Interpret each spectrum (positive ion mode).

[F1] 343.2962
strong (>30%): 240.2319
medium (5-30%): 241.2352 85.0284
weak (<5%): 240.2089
Composition C19H39N2O3+; not identified further. Class: Carboxylic acids and derivatives. tR 4.2 min.
Peak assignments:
240.2319 = C15H30NO+
85.0284 = C4H5O2+

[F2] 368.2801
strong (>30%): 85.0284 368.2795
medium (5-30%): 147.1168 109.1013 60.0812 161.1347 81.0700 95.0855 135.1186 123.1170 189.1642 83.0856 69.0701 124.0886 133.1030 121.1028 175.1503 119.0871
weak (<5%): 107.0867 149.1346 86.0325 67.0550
Composition C21H38NO4+; not identified further. Class: Fatty Acyls. tR 4.4 min.
Peak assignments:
368.2795 = precursor
189.1642 = C14H21+
147.1168 = C11H15+
123.1170 = C9H15+
109.1013 = C8H13+
95.0855 = C7H11+
85.0284 = C4H5O2+
83.0856 = C6H11+
81.0700 = C6H9+
69.0701 = C5H9+
67.0550 = C5H7+
60.0812 = C3H10N+

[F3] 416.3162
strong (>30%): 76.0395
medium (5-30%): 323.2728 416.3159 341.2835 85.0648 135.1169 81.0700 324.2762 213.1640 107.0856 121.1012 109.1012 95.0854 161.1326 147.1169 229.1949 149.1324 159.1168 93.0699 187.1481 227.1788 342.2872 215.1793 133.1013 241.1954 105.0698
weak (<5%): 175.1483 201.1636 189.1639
Composition C26H42NO3+; not identified further. Class: Steroids and steroid derivatives. tR 4.4 min.
Peak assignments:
416.3159 = precursor
341.2835 = C24H37O+
323.2728 = C24H35+
241.1954 = C18H25+
229.1949 = C17H25+
227.1788 = C17H23+
215.1793 = C16H23+
213.1640 = C16H21+
201.1636 = C15H21+
189.1639 = C14H21+
187.1481 = C14H19+
175.1483 = C13H19+
161.1326 = C12H17+
159.1168 = C12H15+
149.1324 = C11H17+
147.1169 = C11H15+
135.1169 = C10H15+
133.1013 = C10H13+
121.1012 = C9H13+
109.1012 = C8H13+
107.0856 = C8H11+
105.0698 = C8H9+
95.0854 = C7H11+
93.0699 = C7H9+
85.0648 = C5H9O+
81.0700 = C6H9+
76.0395 = C2H6NO2+

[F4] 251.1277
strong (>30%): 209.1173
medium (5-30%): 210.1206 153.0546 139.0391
Composition C14H19O4+; not identified further. tR 4.5 min.
Candidates, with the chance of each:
CCCCCc1oc(CCC(=O)O)c(C(=O)O)c1C as [M+H-H2O]+: 12%
(7-methoxy-2,2-dimethyl-3,4-dihydrochromen-6-yl) acetate, COc1cc2c(cc1OC(C)=O)CCC(C)(C)O2 as [M+H]+: 10%
other: 78%
Peak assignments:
209.1173 = C12H17O3+
153.0546 = C8H9O3+
139.0391 = C7H7O3+

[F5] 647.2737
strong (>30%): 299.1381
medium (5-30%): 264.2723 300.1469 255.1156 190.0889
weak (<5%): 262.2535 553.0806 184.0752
No confident match or formula. tR 4.6 min.

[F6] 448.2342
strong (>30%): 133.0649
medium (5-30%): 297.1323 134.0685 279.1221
Ion C24H34NO7+, likely [M+NH4]+ of C24H30O7; structure open. Class: Benzene and substituted derivatives. tR 4.7 min.
Peak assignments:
297.1323 = C15H21O6+
279.1221 = C15H19O5+
133.0649 = C9H9O+

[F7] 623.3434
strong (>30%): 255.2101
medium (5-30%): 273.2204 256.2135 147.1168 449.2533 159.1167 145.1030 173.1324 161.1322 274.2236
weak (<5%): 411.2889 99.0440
Ion C33H51O11+, likely [M+H]+ of C33H50O11; structure open. Class: Steroids and steroid derivatives. tR 4.7 min.
Candidates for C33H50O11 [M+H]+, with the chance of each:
CC1C2C(CC3C4CCC5CC(OC6OC(C(=O)O)C(O)C(O)C6O)CCC5(C)C4CCC32C)OC12CCC(C(=O)O)CO2 (in silico): 14%
other: 86%
Peak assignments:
449.2533 = C25H37O7+
411.2889 = C27H39O3+
273.2204 = C19H29O+
255.2101 = C19H27+
173.1324 = C13H17+
161.1322 = C12H17+
159.1167 = C12H15+
147.1168 = C11H15+
99.0440 = C5H7O2+

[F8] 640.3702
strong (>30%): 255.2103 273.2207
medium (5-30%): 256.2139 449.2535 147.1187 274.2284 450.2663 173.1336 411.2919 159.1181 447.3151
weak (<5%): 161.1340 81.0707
Ion C33H54NO11+, likely [M+NH4]+ of C33H50O11; structure open. Class: Steroids and steroid derivatives. tR 4.7 min.
Peak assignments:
450.2663 = C21H40NO9+
449.2535 = C25H37O7+
273.2207 = C19H29O+
255.2103 = C19H27+
173.1336 = C13H17+
81.0707 = C6H9+

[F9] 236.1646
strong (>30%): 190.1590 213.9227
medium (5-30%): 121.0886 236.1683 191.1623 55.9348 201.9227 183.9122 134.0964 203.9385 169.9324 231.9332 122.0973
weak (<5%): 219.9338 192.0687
Ion C14H22NO2+, likely [M+H]+ of C14H21NO2; structure open. Class: Carboxylic acids and derivatives. tR 4.7 min.
Candidates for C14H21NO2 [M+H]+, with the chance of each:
2-(2,6-dimethylanilino)-4-methylpentanoic acid, Cc1cccc(C)c1NC(CC(C)C)C(=O)O: 18%
2-(3,5-dimethylanilino)-4-methylpentanoic acid, Cc1cc(C)cc(NC(CC(C)C)C(=O)O)c1: 14%
other: 68%
Peak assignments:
190.1590 = C13H20N+
134.0964 = C9H12N+
122.0973 = C8H12N+
121.0886 = C8H11N+•

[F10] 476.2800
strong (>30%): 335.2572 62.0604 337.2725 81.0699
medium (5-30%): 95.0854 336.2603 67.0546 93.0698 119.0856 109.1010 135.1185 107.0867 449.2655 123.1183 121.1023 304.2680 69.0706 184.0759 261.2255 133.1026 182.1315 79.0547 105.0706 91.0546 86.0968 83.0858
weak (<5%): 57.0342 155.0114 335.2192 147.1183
Composition C23H43NO7P+; not identified further. Class: Glycerophospholipids. tR 4.9 min.
Peak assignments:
449.2655 = C22H42O7P+
337.2725 = C21H37O3+
335.2572 = C21H35O3+
335.2192 = C20H31O4+
184.0759 = C12H10NO+
155.0114 = C3H8O5P+
121.1023 = C9H13+
119.0856 = C9H11+
109.1010 = C8H13+
107.0867 = C8H11+
105.0706 = C8H9+
95.0854 = C7H11+
93.0698 = C7H9+
91.0546 = C7H7+
86.0968 = C5H12N+
83.0858 = C6H11+
81.0699 = C6H9+
79.0547 = C6H7+
69.0706 = C5H9+
67.0546 = C5H7+
62.0604 = C2H8NO+
57.0342 = C3H5O+

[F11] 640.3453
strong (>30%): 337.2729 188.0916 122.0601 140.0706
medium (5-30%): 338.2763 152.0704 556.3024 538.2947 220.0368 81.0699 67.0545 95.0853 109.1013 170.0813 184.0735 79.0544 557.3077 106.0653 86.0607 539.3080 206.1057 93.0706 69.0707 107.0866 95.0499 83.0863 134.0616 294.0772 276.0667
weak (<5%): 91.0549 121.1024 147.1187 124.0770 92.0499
Ion C29H55NO12P+, likely [M+H]+ of C29H54NO12P; structure open. tR 5.0 min.
Candidates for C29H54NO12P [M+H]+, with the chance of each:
CCCCCC=CCC=CCCCCCCCC(=O)OCC(O)COP(=O)(O)OCCNCC1(O)OCC(O)C(O)C1O: 39%
CCCCCC=CCC=CCCCCCCCC(=O)OC(CO)COP(=O)(O)OCCNCC1(O)OCC(O)C(O)C1O: 27%
Hexosyl LPE 18:2, CCCCCC=CCC=CCCCCCCCC(=O)OC(CO)COP(=O)(O)OCCNC1OC(CO)C(O)C(O)C1O: 6%
other: 28%
Peak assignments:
556.3024 = C28H47NO8P+
337.2729 = C21H37O3+
294.0772 = C17H12NO4+
276.0667 = C17H10NO3+
220.0368 = C7H11NO5P+
188.0916 = C8H14NO4+
184.0735 = C5H15NO4P+
170.0813 = C8H12NO3+
152.0704 = C8H10NO2+
140.0706 = C7H10NO2+
122.0601 = C7H8NO+
109.1013 = C8H13+
107.0866 = C8H11+
106.0653 = C7H8N+
95.0853 = C7H11+
95.0499 = C6H7O+
93.0706 = C7H9+
92.0499 = C6H6N+
91.0549 = C7H7+
86.0607 = C4H8NO+
83.0863 = C6H11+
81.0699 = C6H9+
79.0544 = C6H7+
69.0707 = C5H9+
67.0545 = C5H7+

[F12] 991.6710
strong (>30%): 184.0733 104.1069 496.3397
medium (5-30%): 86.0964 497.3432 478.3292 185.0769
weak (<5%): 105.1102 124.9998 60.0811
Composition C48H101N2O14P2+; not identified further. Class: Glycerophospholipids. tR 5.1 min.
Peak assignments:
184.0733 = C5H15NO4P+
124.9998 = C2H6O4P+
104.1069 = C5H14NO+
86.0964 = C5H12N+
60.0811 = C3H10N+

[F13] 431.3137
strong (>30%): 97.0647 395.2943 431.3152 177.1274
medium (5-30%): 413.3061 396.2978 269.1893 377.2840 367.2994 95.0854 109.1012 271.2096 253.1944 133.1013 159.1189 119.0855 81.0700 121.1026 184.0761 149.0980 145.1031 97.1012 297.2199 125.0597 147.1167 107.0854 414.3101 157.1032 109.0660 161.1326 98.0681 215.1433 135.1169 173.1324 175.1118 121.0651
C27H42O4, [M+H]+: CC(CCCC(C)C1CCC2C3C(O)CC4=CC(=O)CCC4(C)C3CCC12C)C(=O)O or an isomer (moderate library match). Alternative with the same formula: CC(CCCC(C)C1CCC2C3C(O)C=C4CC(=O)CCC4(C)C3CCC12C)C(=O)O. Compound class: Lipids and lipid-like molecules / Steroids and steroid derivatives. tR 5.1 min.
Peak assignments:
431.3152 = precursor
413.3061 = C27H41O3+
395.2943 = C27H39O2+
377.2840 = C27H37O+
367.2994 = C26H39O+
297.2199 = C21H29O+
269.1893 = C19H25O+
253.1944 = C19H25+
215.1433 = C15H19O+
177.1274 = C12H17O+
175.1118 = C12H15O+
173.1324 = C13H17+
147.1167 = C11H15+
135.1169 = C10H15+
133.1013 = C10H13+
125.0597 = C7H9O2+
119.0855 = C9H11+
109.1012 = C8H13+
107.0854 = C8H11+
97.0647 = C6H9O+
95.0854 = C7H11+
81.0700 = C6H9+

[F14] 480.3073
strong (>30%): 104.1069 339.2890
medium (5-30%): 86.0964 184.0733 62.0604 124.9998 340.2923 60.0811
Composition C23H47NO7P+; not identified further. Class: Glycerophospholipids. tR 5.2 min.
Peak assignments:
339.2890 = C21H39O3+
184.0733 = C5H15NO4P+
124.9998 = C2H6O4P+
104.1069 = C5H14NO+
86.0964 = C5H12N+
62.0604 = C2H8NO+
60.0811 = C3H10N+

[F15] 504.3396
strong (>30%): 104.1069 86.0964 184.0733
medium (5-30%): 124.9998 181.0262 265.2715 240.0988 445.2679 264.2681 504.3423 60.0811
Ion C26H51NO6P+, likely [M+H]+ of C26H50NO6P; structure open. Class: Glycerophospholipids. tR 5.2 min.
Peak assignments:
504.3423 = precursor
264.2681 = C18H34N+
240.0988 = C8H19NO5P+
184.0733 = C5H15NO4P+
181.0262 = C5H10O5P+
124.9998 = C2H6O4P+
104.1069 = C5H14NO+
86.0964 = C5H12N+
60.0811 = C3H10N+

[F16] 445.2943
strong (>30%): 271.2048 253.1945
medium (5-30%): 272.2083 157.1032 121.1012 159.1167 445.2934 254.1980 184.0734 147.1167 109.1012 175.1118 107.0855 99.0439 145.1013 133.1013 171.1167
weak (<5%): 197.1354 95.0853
Ion C27H41O5+, likely [M+H]+ of C27H40O5; structure open. Class: Steroids and steroid derivatives. tR 5.2 min.
Peak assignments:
445.2934 = precursor
271.2048 = C19H27O+
253.1945 = C19H25+
184.0734 = C9H12O4+•
175.1118 = C12H15O+
171.1167 = C13H15+
159.1167 = C12H15+
147.1167 = C11H15+
145.1013 = C11H13+
133.1013 = C10H13+
121.1012 = C9H13+
109.1012 = C8H13+
107.0855 = C8H11+
99.0439 = C5H7O2+
95.0853 = C7H11+

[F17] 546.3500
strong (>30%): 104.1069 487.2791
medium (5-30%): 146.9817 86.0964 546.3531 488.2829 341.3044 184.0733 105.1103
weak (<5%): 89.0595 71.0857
[M+Na]+ of LPC 18:0, C26H54NO7P; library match, given at the level the spectrum supports. Compound class: lysophosphatidylcholine. tR 5.3 min.
Peak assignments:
546.3531 = precursor
487.2791 = C23H45NaO7P+
341.3044 = C21H41O3+
146.9817 = C2H5NaO4P+
104.1069 = C5H14NO+
86.0964 = C5H12N+
71.0857 = C5H11+

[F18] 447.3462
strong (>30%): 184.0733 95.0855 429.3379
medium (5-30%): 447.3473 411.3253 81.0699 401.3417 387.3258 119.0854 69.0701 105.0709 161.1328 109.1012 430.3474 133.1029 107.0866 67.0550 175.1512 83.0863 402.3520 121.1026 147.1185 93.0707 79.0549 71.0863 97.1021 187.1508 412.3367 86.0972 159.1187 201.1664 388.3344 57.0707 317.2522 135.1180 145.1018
Precursor ion composition C28H47O4+; no structure assigned. tR 5.4 min.
Peak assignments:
447.3473 = precursor
429.3379 = C28H45O3+
411.3253 = C28H43O2+
402.3520 = C27H46O2+•
401.3417 = C27H45O2+
387.3258 = C26H43O2+
184.0733 = C9H12O4+•
161.1328 = C12H17+
145.1018 = C11H13+
119.0854 = C9H11+
109.1012 = C8H13+
107.0866 = C8H11+
105.0709 = C8H9+
97.1021 = C7H13+
95.0855 = C7H11+
93.0707 = C7H9+
83.0863 = C6H11+
81.0699 = C6H9+
79.0549 = C6H7+
71.0863 = C5H11+
69.0701 = C5H9+
67.0550 = C5H7+
57.0707 = C4H9+

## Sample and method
Organism: Homo sapiens
MS platform: Q Exactive
Preparation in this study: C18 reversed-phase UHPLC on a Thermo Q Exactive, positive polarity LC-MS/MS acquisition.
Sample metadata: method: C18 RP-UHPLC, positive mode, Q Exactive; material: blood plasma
Dataset: ONR HumanStudy
